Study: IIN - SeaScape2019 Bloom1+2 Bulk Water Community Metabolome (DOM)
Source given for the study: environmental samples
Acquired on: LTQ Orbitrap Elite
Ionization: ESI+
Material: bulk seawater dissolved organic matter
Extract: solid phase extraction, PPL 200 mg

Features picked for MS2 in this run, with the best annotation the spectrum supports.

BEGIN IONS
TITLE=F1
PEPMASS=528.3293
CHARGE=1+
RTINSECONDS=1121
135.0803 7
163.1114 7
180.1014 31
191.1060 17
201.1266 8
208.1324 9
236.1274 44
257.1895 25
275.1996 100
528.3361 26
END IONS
The ion is best explained as C31H46NO6+.
Fragment ions: m/z 528.3361 C31H46NO6+ (precursor) | m/z 275.1996 C18H27O2+ | m/z 257.1895 C18H25O+ | m/z 236.1274 C13H18NO3+ | m/z 208.1324 C12H18NO2+ | m/z 201.1266 C14H17O+ | m/z 191.1060 C12H15O2+ | m/z 180.1014 C10H14NO2+ | m/z 163.1114 C11H15O+ | m/z 135.0803 C9H11O+

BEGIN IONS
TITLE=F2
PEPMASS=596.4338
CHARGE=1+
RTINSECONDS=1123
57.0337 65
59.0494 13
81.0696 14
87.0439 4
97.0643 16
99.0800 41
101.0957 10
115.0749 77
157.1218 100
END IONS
C30H62NO10+; most likely C30H58O10 as [M+NH4]+. No structure assigned.
Fragment ions: m/z 157.1218 C9H17O2+ | m/z 115.0749 C6H11O2+ | m/z 101.0957 C6H13O+ | m/z 99.0800 C6H11O+ | m/z 97.0643 C6H9O+ | m/z 87.0439 C4H7O2+ | m/z 81.0696 C6H9+ | m/z 59.0494 C3H7O+ | m/z 57.0337 C3H5O+
Chance of each structure for C30H58O10 [M+NH4]+: C=CCOCC(C)OCC(C)OCC(C)OCC(C)OCC(C)OCC(C)OCC(C)OCC(C)OCC1CO1 (in silico), p=0.18 | none of these, p=0.82

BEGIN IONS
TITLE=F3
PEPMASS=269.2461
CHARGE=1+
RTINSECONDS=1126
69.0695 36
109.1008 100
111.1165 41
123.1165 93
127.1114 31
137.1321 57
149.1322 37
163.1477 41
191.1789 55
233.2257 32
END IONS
C17H33O2+; most likely C17H32O2 as [M+H]+. No structure assigned.
Fragment ions: m/z 233.2257 C17H29+ | m/z 191.1789 C14H23+ | m/z 137.1321 C10H17+ | m/z 127.1114 C8H15O+ | m/z 123.1165 C9H15+ | m/z 111.1165 C8H15+ | m/z 109.1008 C8H13+ | m/z 69.0695 C5H9+
Chance of each structure for C17H32O2 [M+H]+: CC(O)CC1C(C)(O)CCC2C(C)(C)CCCC21C, p=0.12 | CC1CC(C)(C)C2CCC(C)(O)C(CCO)C2(C)C1, p=0.03 | none of these, p=0.85

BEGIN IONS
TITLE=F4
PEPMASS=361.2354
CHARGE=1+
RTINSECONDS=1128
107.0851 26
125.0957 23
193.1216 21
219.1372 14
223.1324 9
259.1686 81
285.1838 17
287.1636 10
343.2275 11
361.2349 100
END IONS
Composition C22H33O4+; not identified further.
Fragment ions: m/z 361.2349 C22H33O4+ (precursor) | m/z 287.1636 C18H23O3+ | m/z 285.1838 C19H25O2+ | m/z 259.1686 C17H23O2+ | m/z 223.1324 C13H19O3+ | m/z 219.1372 C14H19O2+ | m/z 193.1216 C12H17O2+ | m/z 125.0957 C8H13O+ | m/z 107.0851 C8H11+

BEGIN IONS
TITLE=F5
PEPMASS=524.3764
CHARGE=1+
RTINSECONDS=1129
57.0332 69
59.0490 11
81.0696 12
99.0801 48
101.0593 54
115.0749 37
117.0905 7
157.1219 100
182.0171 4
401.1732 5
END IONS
C26H54NO9+; most likely C26H50O9 as [M+NH4]+. No structure assigned.
Fragment ions: m/z 157.1219 C9H17O2+ | m/z 117.0905 C6H13O2+ | m/z 115.0749 C6H11O2+ | m/z 101.0593 C5H9O2+ | m/z 99.0801 C6H11O+ | m/z 81.0696 C6H9+ | m/z 59.0490 C3H7O+ | m/z 57.0332 C3H5O+
Chance of each structure for C26H50O9 [M+NH4]+: C=CCOCC(C)OCC(C)OCC(C)OCC(C)OCC(C)OCC(C)OCC(C)OC(C)=O, p=0.11 | none of these, p=0.89

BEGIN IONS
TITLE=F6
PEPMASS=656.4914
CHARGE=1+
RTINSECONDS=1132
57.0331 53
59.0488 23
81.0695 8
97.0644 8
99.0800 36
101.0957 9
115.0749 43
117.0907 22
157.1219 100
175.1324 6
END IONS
C33H70NO11+; most likely C33H66O11 as [M+NH4]+. No structure assigned.
Fragment ions: m/z 175.1324 C9H19O3+ | m/z 157.1219 C9H17O2+ | m/z 117.0907 C6H13O2+ | m/z 115.0749 C6H11O2+ | m/z 101.0957 C6H13O+ | m/z 99.0800 C6H11O+ | m/z 97.0644 C6H9O+ | m/z 81.0695 C6H9+ | m/z 59.0488 C3H7O+ | m/z 57.0331 C3H5O+
Chance of each structure for C33H66O11 [M+NH4]+: C=CCOCC(C)OCC(C)OCC(C)OCC(C)OCC(C)OCC(C)OCC(C)OCC(C)OCC(C)OCC(C)O (in silico), p=0.10 | C=CCOC(C)COC(C)COC(C)COC(C)COC(C)COC(C)COC(C)COC(C)COC(C)COC(C)CO (in silico), p=0.08 | CCC(C)(C)C(=O)OCC(C)OCC(C)OCC(C)OCC(C)OCC(C)OCC(C)OCC(C)OCC(C)OCC(C)O, p=0.03 | C=CCOCCCOCCCOCCCOCCCOCCCOCCCOCCCOCCCOCCCOCC(C)O, p=0.03 | none of these, p=0.76

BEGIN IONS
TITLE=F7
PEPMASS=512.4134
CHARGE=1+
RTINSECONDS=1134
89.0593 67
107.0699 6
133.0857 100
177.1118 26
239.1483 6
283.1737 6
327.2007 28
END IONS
C26H58NO8+; most likely C26H54O8 as [M+NH4]+. No structure assigned.
Fragment ions: m/z 327.2007 C14H31O8+ | m/z 283.1737 C12H27O7+ | m/z 239.1483 C10H23O6+ | m/z 177.1118 C8H17O4+ | m/z 133.0857 C6H13O3+ | m/z 107.0699 C4H11O3+ | m/z 89.0593 C4H9O2+
Chance of each structure for C26H54O8 [M+NH4]+: Dodecylheptaglycol, CCCCCCCCCCCCOCCOCCOCCOCCOCCOCCOCCO, p=0.30 | CCCCCCCCCCC(C)OCCOCCOCCOCCOCCOCCOCCO (in silico), p=0.05 | none of these, p=0.65

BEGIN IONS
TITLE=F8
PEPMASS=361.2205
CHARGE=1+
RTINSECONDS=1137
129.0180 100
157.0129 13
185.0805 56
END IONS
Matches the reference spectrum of Tributyl citrate. Formula C18H32O7, ion [M+H]+, structure CCCCOC(=O)CC(O)(CC(=O)OCCCC)C(=O)OCCCC.
Fragment ions: m/z 185.0805 C9H13O4+ | m/z 157.0129 C6H5O5+ | m/z 129.0180 C5H5O4+

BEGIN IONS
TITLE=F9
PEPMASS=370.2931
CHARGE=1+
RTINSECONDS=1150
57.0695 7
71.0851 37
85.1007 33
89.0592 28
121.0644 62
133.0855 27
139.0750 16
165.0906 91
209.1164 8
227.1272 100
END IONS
C21H40NO4+; most likely C21H36O4 as [M+NH4]+. No structure assigned.
Fragment ions: m/z 227.1272 C12H19O4+ | m/z 165.0906 C10H13O2+ | m/z 139.0750 C8H11O2+ | m/z 121.0644 C8H9O+ | m/z 85.1007 C6H13+ | m/z 71.0851 C5H11+ | m/z 57.0695 C4H9+
Chance of each structure for C21H36O4 [M+NH4]+: CCCCCCC(C)(C)c1ccc(OCCOCCOCCO)cc1, p=0.29 | none of these, p=0.71

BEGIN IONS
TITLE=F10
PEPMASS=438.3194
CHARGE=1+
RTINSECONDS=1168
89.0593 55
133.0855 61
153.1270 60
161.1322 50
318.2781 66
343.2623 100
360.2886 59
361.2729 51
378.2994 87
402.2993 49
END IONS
Composition C25H44NO5+; not identified further.
Fragment ions: m/z 402.2993 C25H40NO3+ | m/z 378.2994 C23H40NO3+ | m/z 361.2729 C23H37O3+ | m/z 360.2886 C23H38NO2+ | m/z 343.2623 C23H35O2+ | m/z 318.2781 C21H36NO+ | m/z 161.1322 C12H17+ | m/z 153.1270 C10H17O+

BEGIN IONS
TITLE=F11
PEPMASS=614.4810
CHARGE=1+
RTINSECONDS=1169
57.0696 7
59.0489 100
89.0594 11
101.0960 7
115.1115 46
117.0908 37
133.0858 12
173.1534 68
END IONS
C31H68NO10+; most likely C31H64O10 as [M+NH4]+. No structure assigned.
Fragment ions: m/z 173.1534 C10H21O2+ | m/z 133.0858 C6H13O3+ | m/z 117.0908 C6H13O2+ | m/z 115.1115 C7H15O+ | m/z 101.0960 C6H13O+ | m/z 89.0594 C4H9O2+ | m/z 59.0489 C3H7O+ | m/z 57.0696 C4H9+
Chance of each structure for C31H64O10 [M+NH4]+: CCCCOCC(C)OCC(C)OCC(C)OCC(C)OCC(C)OCC(C)OCC(C)OCC(C)OCC(C)O, p=0.46 | CCCCOC(C)COC(C)COC(C)COC(C)COC(C)COC(C)COC(C)COC(C)COC(C)CO, p=0.09 | none of these, p=0.45

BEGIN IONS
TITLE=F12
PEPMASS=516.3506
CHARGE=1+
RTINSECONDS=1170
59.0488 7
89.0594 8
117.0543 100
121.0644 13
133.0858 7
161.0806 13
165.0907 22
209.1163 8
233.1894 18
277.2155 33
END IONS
C27H50NO8+; most likely C27H46O8 as [M+NH4]+. No structure assigned.
Fragment ions: m/z 277.2155 C18H29O2+ | m/z 233.1894 C16H25O+ | m/z 209.1163 C12H17O3+ | m/z 165.0907 C10H13O2+ | m/z 161.0806 C7H13O4+ | m/z 121.0644 C8H9O+ | m/z 117.0543 C5H9O3+ | m/z 59.0488 C3H7O+
Chance of each structure for C27H46O8 [M+NH4]+: COC(=O)COCCOCCOCCOCCOCCOc1ccc(C(C)(C)CC(C)(C)C)cc1 (in silico), p=0.23 | none of these, p=0.77

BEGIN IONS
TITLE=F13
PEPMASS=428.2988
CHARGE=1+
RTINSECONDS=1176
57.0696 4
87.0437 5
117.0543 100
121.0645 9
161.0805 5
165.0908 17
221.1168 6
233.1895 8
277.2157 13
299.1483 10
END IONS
C23H42NO6+; most likely C23H38O6 as [M+NH4]+. No structure assigned. Class: Benzene and substituted derivatives.
Fragment ions: m/z 299.1483 C15H23O6+ | m/z 277.2157 C18H29O2+ | m/z 233.1895 C16H25O+ | m/z 221.1168 C13H17O3+ | m/z 165.0908 C10H13O2+ | m/z 161.0805 C7H13O4+ | m/z 121.0645 C8H9O+ | m/z 117.0543 C5H9O3+ | m/z 87.0437 C4H7O2+ | m/z 57.0696 C4H9+
Chance of each structure for C23H38O6 [M+NH4]+: COC(=O)COCCOCCOCCOc1ccc(C(C)(C)CC(C)(C)C)cc1 (in silico), p=0.20 | CCCCCCCCc1ccc(OCCOCCOCCOCC(=O)OC)cc1, p=0.04 | none of these, p=0.76

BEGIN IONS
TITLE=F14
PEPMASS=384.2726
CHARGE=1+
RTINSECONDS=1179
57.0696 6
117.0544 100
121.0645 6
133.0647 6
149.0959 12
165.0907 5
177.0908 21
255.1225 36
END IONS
C21H38NO5+; most likely C21H34O5 as [M+NH4]+. No structure assigned.
Fragment ions: m/z 255.1225 C13H19O5+ | m/z 177.0908 C11H13O2+ | m/z 165.0907 C10H13O2+ | m/z 149.0959 C10H13O+ | m/z 133.0647 C9H9O+ | m/z 121.0645 C8H9O+ | m/z 117.0544 C5H9O3+ | m/z 57.0696 C4H9+
Chance of each structure for C21H34O5 [M+NH4]+: COC(=O)COCCOCCOc1ccc(C(C)(C)CC(C)(C)C)cc1 (in silico), p=0.17 | none of these, p=0.83

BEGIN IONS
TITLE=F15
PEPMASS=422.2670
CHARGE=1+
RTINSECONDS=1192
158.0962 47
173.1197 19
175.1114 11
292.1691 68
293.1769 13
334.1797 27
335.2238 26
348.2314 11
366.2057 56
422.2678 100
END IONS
C27H36NO3+; most likely C27H35NO3 as [M+H]+. No structure assigned.
Fragment ions: m/z 422.2678 C27H36NO3+ (precursor) | m/z 366.2057 C23H28NO3+ | m/z 348.2314 C24H30NO+ | m/z 335.2238 C23H29NO+• | m/z 334.1797 C22H24NO2+ | m/z 293.1769 C20H23NO+• | m/z 292.1691 C20H22NO+ | m/z 175.1114 C12H15O+ | m/z 173.1197 C12H15N+• | m/z 158.0962 C11H12N+

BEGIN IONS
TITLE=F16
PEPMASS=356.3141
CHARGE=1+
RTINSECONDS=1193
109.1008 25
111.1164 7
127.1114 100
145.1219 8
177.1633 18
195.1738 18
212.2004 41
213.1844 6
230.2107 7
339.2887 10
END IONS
Composition C21H42NO3+; not identified further.
Fragment ions: m/z 339.2887 C21H39O3+ | m/z 230.2107 C13H28NO2+ | m/z 213.1844 C13H25O2+ | m/z 212.2004 C13H26NO+ | m/z 195.1738 C13H23O+ | m/z 177.1633 C13H21+ | m/z 145.1219 C8H17O2+ | m/z 127.1114 C8H15O+ | m/z 111.1164 C8H15+ | m/z 109.1008 C8H13+

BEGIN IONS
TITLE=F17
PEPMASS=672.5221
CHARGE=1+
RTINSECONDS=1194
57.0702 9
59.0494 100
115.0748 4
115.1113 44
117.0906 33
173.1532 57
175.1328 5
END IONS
C34H74NO11+; most likely C34H70O11 as [M+NH4]+. No structure assigned. Class: Organooxygen compounds.
Fragment ions: m/z 175.1328 C9H19O3+ | m/z 173.1532 C10H21O2+ | m/z 117.0906 C6H13O2+ | m/z 115.1113 C7H15O+ | m/z 115.0748 C6H11O2+ | m/z 59.0494 C3H7O+ | m/z 57.0702 C4H9+
Chance of each structure for C34H70O11 [M+NH4]+: CCCCOC(C)COC(C)COC(C)COC(C)COC(C)COC(C)COC(C)COC(C)COC(C)COC(C)CO, p=0.20 | CCCCOCC(C)OCC(C)OCC(C)OCC(C)OCC(C)OCC(C)OCC(C)OCC(C)OCC(C)OCC(C)O (in silico), p=0.18 | none of these, p=0.62

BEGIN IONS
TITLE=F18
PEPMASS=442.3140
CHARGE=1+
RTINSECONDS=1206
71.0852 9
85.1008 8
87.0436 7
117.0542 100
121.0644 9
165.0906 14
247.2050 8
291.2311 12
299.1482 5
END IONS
Composition C24H44NO6+; not identified further.
Fragment ions: m/z 299.1482 C15H23O6+ | m/z 291.2311 C19H31O2+ | m/z 247.2050 C17H27O+ | m/z 165.0906 C10H13O2+ | m/z 121.0644 C8H9O+ | m/z 117.0542 C5H9O3+ | m/z 87.0436 C4H7O2+ | m/z 85.1008 C6H13+ | m/z 71.0852 C5H11+

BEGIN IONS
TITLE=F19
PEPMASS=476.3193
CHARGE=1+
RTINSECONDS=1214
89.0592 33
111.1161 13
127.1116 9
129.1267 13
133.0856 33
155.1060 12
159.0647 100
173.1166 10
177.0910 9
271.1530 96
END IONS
C24H46NO8+; most likely C24H42O8 as [M+NH4]+. No structure assigned.
Fragment ions: m/z 271.1530 C14H23O5+ | m/z 177.0910 C11H13O2+ | m/z 173.1166 C9H17O3+ | m/z 159.0647 C7H11O4+ | m/z 155.1060 C9H15O2+ | m/z 133.0856 C6H13O3+ | m/z 129.1267 C8H17O+ | m/z 127.1116 C8H15O+ | m/z 111.1161 C8H15+ | m/z 89.0592 C4H9O2+

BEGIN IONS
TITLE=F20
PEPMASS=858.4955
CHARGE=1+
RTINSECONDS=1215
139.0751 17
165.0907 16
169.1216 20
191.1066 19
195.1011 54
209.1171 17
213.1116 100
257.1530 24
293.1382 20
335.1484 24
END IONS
Composition C47H72NO13+; not identified further.
Fragment ions: m/z 335.1484 C18H23O6+ | m/z 293.1382 C16H21O5+ | m/z 257.1530 C17H21O2+ | m/z 213.1116 C11H17O4+ | m/z 209.1171 C12H17O3+ | m/z 195.1011 C11H15O3+ | m/z 191.1066 C12H15O2+ | m/z 169.1216 C10H17O2+ | m/z 165.0907 C10H13O2+ | m/z 139.0751 C8H11O2+

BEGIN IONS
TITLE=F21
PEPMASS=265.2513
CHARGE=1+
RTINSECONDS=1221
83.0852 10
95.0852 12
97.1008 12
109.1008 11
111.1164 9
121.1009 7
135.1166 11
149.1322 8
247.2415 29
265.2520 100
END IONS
Composition C18H33O+; not identified further.
Fragment ions: m/z 265.2520 C18H33O+ (precursor) | m/z 247.2415 C18H31+ | m/z 149.1322 C11H17+ | m/z 135.1166 C10H15+ | m/z 121.1009 C9H13+ | m/z 111.1164 C8H15+ | m/z 109.1008 C8H13+ | m/z 97.1008 C7H13+ | m/z 95.0852 C7H11+ | m/z 83.0852 C6H11+

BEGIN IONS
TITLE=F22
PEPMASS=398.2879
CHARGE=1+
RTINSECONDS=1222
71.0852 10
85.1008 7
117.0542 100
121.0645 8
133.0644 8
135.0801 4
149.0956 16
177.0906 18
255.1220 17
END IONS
C22H40NO5+; most likely C22H36O5 as [M+NH4]+. No structure assigned.
Fragment ions: m/z 255.1220 C13H19O5+ | m/z 177.0906 C11H13O2+ | m/z 149.0956 C10H13O+ | m/z 135.0801 C9H11O+ | m/z 133.0644 C9H9O+ | m/z 121.0645 C8H9O+ | m/z 117.0542 C5H9O3+ | m/z 85.1008 C6H13+ | m/z 71.0852 C5H11+

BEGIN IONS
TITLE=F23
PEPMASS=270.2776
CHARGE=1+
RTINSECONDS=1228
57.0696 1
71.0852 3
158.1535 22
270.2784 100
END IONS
C17H36NO+; most likely C17H35NO as [M+H]+. No structure assigned.
Fragment ions: m/z 270.2784 C17H36NO+ (precursor) | m/z 158.1535 C9H20NO+ | m/z 71.0852 C5H11+ | m/z 57.0696 C4H9+
Chance of each structure for C17H35NO [M+H]+: N,N-bis(2-ethylhexyl)formamide, CCCCC(CC)CN(C=O)CC(CC)CCCC, p=0.28 | N,N-dioctylformamide, CCCCCCCCN(C=O)CCCCCCCC, p=0.06 | N-octylnonanamide, CCCCCCCCNC(=O)CCCCCCCC, p=0.04 | none of these, p=0.62

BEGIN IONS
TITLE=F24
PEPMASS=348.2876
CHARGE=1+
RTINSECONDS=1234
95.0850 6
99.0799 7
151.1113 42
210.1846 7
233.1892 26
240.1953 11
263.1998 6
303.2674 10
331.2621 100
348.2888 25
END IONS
Composition C22H38NO2+; not identified further.
Fragment ions: m/z 348.2888 C22H38NO2+ (precursor) | m/z 331.2621 C22H35O2+ | m/z 303.2674 C21H35O+ | m/z 263.1998 C17H27O2+ | m/z 240.1953 C14H26NO2+ | m/z 233.1892 C16H25O+ | m/z 210.1846 C13H24NO+ | m/z 151.1113 C10H15O+ | m/z 99.0799 C6H11O+ | m/z 95.0850 C7H11+

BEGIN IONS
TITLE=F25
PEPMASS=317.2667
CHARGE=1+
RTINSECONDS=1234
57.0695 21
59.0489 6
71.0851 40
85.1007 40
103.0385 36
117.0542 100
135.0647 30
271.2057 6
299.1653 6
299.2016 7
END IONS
C18H37O4+; most likely C18H36O4 as [M+H]+. No structure assigned.
Fragment ions: m/z 135.0647 C5H11O4+ | m/z 117.0542 C5H9O3+ | m/z 103.0385 C4H7O3+ | m/z 85.1007 C6H13+ | m/z 71.0851 C5H11+ | m/z 59.0489 C3H7O+ | m/z 57.0695 C4H9+

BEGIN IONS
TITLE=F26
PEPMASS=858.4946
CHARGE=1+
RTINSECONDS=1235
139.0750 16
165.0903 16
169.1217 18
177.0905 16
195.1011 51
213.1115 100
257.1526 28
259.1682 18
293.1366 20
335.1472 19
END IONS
Composition C47H72NO13+; not identified further.
Fragment ions: m/z 335.1472 C18H23O6+ | m/z 293.1366 C16H21O5+ | m/z 259.1682 C17H23O2+ | m/z 257.1526 C17H21O2+ | m/z 213.1115 C11H17O4+ | m/z 195.1011 C11H15O3+ | m/z 177.0905 C11H13O2+ | m/z 169.1217 C10H17O2+ | m/z 165.0903 C10H13O2+ | m/z 139.0750 C8H11O2+

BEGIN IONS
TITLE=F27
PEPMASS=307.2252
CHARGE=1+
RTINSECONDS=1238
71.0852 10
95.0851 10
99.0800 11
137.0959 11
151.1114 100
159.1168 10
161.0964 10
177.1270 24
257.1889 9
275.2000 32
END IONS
Composition C19H31O3+; not identified further.
Fragment ions: m/z 275.2000 C18H27O2+ | m/z 257.1889 C18H25O+ | m/z 177.1270 C12H17O+ | m/z 161.0964 C11H13O+ | m/z 159.1168 C12H15+ | m/z 151.1114 C10H15O+ | m/z 137.0959 C9H13O+ | m/z 99.0800 C6H11O+ | m/z 95.0851 C7H11+ | m/z 71.0852 C5H11+

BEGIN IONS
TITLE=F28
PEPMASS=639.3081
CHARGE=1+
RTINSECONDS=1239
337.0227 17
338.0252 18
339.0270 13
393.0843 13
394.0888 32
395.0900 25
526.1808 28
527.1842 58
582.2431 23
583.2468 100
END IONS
Unknown.

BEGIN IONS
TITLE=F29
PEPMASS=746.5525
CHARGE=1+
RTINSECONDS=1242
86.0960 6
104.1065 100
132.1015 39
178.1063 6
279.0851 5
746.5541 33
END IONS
C44H76NO8+; most likely C44H75NO8 as [M+H]+. No structure assigned. Class: Glycerolipids.
Fragment ions: m/z 746.5541 C44H76NO8+ (precursor) | m/z 279.0851 C14H15O6+ | m/z 178.1063 C7H16NO4+ | m/z 132.1015 C6H14NO2+ | m/z 104.1065 C5H14NO+ | m/z 86.0960 C5H12N+

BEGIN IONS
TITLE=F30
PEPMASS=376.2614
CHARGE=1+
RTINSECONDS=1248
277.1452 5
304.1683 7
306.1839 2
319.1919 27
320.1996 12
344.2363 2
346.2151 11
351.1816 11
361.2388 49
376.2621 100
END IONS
Composition C26H34NO+; not identified further.
Fragment ions: m/z 376.2621 C26H34NO+ (precursor) | m/z 361.2388 C25H31NO+• | m/z 346.2151 C24H28NO+ | m/z 344.2363 C25H30N+ | m/z 320.1996 C22H26NO+ | m/z 319.1919 C22H25NO+• | m/z 306.1839 C21H24NO+ | m/z 304.1683 C21H22NO+

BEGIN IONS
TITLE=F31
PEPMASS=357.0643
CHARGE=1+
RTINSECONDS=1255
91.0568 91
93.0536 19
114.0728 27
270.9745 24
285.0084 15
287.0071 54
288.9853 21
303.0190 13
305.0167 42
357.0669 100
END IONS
Not annotated.

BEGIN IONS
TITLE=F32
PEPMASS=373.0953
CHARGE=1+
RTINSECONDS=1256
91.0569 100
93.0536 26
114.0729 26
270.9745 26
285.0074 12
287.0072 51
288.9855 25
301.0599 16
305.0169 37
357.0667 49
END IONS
Not annotated.

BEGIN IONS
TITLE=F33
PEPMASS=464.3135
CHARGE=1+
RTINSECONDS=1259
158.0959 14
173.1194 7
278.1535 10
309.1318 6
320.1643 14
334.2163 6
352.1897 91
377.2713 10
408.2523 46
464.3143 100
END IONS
Composition C30H42NO3+; not identified further.
Fragment ions: m/z 464.3143 C30H42NO3+ (precursor) | m/z 408.2523 C26H34NO3+ | m/z 377.2713 C26H35NO+• | m/z 352.1897 C22H26NO3+ | m/z 334.2163 C23H28NO+ | m/z 320.1643 C21H22NO2+ | m/z 278.1535 C19H20NO+ | m/z 158.0959 C11H12N+

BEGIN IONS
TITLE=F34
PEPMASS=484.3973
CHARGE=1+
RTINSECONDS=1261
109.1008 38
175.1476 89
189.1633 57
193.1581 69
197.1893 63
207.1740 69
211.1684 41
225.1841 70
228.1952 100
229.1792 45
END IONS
Ion formula probably C28H54NO5+.
Fragment ions: m/z 229.1792 C13H25O3+ | m/z 228.1952 C13H26NO2+ | m/z 225.1841 C14H25O2+ | m/z 211.1684 C13H23O2+ | m/z 207.1740 C14H23O+ | m/z 197.1893 C13H25O+ | m/z 193.1581 C13H21O+ | m/z 189.1633 C14H21+ | m/z 175.1476 C13H19+ | m/z 109.1008 C8H13+

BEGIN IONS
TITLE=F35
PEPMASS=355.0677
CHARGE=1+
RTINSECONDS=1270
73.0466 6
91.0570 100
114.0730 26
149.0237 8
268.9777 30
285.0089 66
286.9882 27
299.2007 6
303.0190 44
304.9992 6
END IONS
No confident match or formula.

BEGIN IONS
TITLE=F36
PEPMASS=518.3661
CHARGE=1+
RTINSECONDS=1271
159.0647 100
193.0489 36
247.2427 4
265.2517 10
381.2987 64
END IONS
C27H52NO8+; most likely C27H48O8 as [M+NH4]+. No structure assigned.
Fragment ions: m/z 381.2987 C23H41O4+ | m/z 265.2517 C18H33O+ | m/z 193.0489 C10H9O4+ | m/z 159.0647 C7H11O4+
Chance of each structure for C27H48O8 [M+NH4]+: 2,3-diacetyloxypropyl 12-acetyloxyoctadecanoate, CCCCCCC(CCCCCCCCCCC(=O)OCC(COC(C)=O)OC(C)=O)OC(C)=O, p=0.45 | 1,3-diacetyloxypropan-2-yl 12-acetyloxyoctadecanoate, CCCCCCC(CCCCCCCCCCC(=O)OC(COC(C)=O)COC(C)=O)OC(C)=O, p=0.07 | CCCCCCCC(CCCCCCCCCC(=O)OCC(COC(C)=O)OC(C)=O)OC(C)=O, p=0.06 | 2,3-diacetyloxypropyl 9-acetyloxyoctadecanoate, CCCCCCCCCC(CCCCCCCC(=O)OCC(COC(C)=O)OC(C)=O)OC(C)=O, p=0.04 | 1,3-diacetyloxypropan-2-yl 10-acetyloxyoctadecanoate, CCCCCCCCC(CCCCCCCCC(=O)OC(COC(C)=O)COC(C)=O)OC(C)=O, p=0.03 | none of these, p=0.35

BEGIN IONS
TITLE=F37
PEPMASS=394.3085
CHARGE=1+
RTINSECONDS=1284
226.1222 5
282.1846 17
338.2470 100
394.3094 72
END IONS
C27H40NO+; most likely C27H39NO as [M+H]+. No structure assigned.
Fragment ions: m/z 394.3094 C27H40NO+ (precursor) | m/z 338.2470 C23H32NO+ | m/z 282.1846 C19H24NO+ | m/z 226.1222 C15H16NO+

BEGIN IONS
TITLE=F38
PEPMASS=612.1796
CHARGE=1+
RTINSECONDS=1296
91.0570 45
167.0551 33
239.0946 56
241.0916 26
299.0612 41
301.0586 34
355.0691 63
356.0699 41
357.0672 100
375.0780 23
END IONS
Unassigned.
